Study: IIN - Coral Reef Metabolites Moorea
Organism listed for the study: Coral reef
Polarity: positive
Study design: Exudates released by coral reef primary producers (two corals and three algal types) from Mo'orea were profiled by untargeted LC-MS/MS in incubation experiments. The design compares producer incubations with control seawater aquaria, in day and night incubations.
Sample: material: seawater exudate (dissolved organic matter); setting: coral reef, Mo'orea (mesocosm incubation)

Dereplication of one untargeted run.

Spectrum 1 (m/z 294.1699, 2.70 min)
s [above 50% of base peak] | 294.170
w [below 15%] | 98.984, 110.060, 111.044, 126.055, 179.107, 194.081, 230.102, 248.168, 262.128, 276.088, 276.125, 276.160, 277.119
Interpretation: The ion is C16H24NO4+. Estimated probability 0.94.
Fragment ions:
  110.060: C6H8NO+
  111.044: C6H7O2+
  126.055: C6H8NO2+
  179.107: C11H15O2+
  194.081: C10H12NO3+
  276.160: C16H22NO3+ (loss of H2O)
  294.170: C16H24NO4+ precursor

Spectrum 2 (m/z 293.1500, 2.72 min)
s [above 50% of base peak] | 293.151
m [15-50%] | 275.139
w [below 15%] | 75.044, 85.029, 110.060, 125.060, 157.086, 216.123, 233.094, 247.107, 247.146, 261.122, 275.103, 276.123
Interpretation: Likely formula C15H20N2O4 ([M+H]+, ion C15H21N2O4+). Estimated probability 0.83.
Fragment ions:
  75.044: C3H7O2+
  85.029: C4H5O2+
  110.060: C6H8NO+
  125.060: C7H9O2+
  157.086: C8H13O3+
  216.123: C10H18NO4+ (loss of C5H3N)
  275.139: C15H19N2O3+ (loss of H2O)
  276.123: C15H18NO4+ (loss of NH3)
  293.151: C15H21N2O4+ precursor

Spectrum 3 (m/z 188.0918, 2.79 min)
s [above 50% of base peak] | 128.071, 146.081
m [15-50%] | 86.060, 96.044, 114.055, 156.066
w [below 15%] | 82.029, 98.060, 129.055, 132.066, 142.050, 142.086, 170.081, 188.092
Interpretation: The ion is C8H14NO4+. Estimated probability 1.00.
Fragment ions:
  82.029: C4H4NO+
  86.060: C4H8NO+
  96.044: C5H6NO+ (loss of C3H8O3)
  114.055: C5H8NO2+ (loss of C3H6O2)
  128.071: C6H10NO2+ (loss of C2H4O2)
  146.081: C6H12NO3+ (loss of C2H2O)
  156.066: C7H10NO3+ (loss of CH4O)
  188.092: C8H14NO4+ precursor

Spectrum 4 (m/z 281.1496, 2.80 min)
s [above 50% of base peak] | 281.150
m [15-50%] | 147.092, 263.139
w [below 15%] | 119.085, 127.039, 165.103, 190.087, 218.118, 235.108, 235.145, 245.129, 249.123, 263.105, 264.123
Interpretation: The ion is C14H21N2O4+. Estimated probability 0.94.
Fragment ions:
  119.085: C9H11+
  127.039: C6H7O3+
  147.092: C9H11N2+
  165.103: C9H13N2O+
  190.087: C11H12NO2+ (loss of C3H9NO2)
  218.118: C13H16NO2+ (loss of CH5NO2)
  235.108: C12H15N2O3+ (loss of C2H6O)
  235.145: C13H19N2O2+ (loss of CH2O2)
  245.129: C14H17N2O2+ (loss of 2 H2O)
  249.123: C13H17N2O3+ (loss of CH4O)
  263.139: C14H19N2O3+ (loss of H2O)
  264.123: C14H18NO4+ (loss of NH3)
  281.150: C14H21N2O4+ precursor

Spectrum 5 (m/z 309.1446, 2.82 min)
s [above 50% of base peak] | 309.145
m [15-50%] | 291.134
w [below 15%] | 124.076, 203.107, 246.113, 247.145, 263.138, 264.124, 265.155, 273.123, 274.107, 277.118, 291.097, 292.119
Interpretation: The ion is C15H21N2O5+. Estimated probability 0.98.
Fragment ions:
  124.076: C7H10NO+
  203.107: C13H15O2+
  246.113: C14H16NO3+ (loss of CH5NO2)
  247.145: C14H19N2O2+ (loss of CH2O3)
  263.138: C14H19N2O3+ (loss of CH2O2)
  264.124: C14H18NO4+ (loss of CH3NO)
  265.155: C14H21N2O3+ (loss of CO2)
  273.123: C15H17N2O3+ (loss of 2 H2O)
  277.118: C14H17N2O4+ (loss of CH4O)
  291.134: C15H19N2O4+ (loss of H2O)
  292.119: C15H18NO5+ (loss of NH3)
  309.145: C15H21N2O5+ precursor
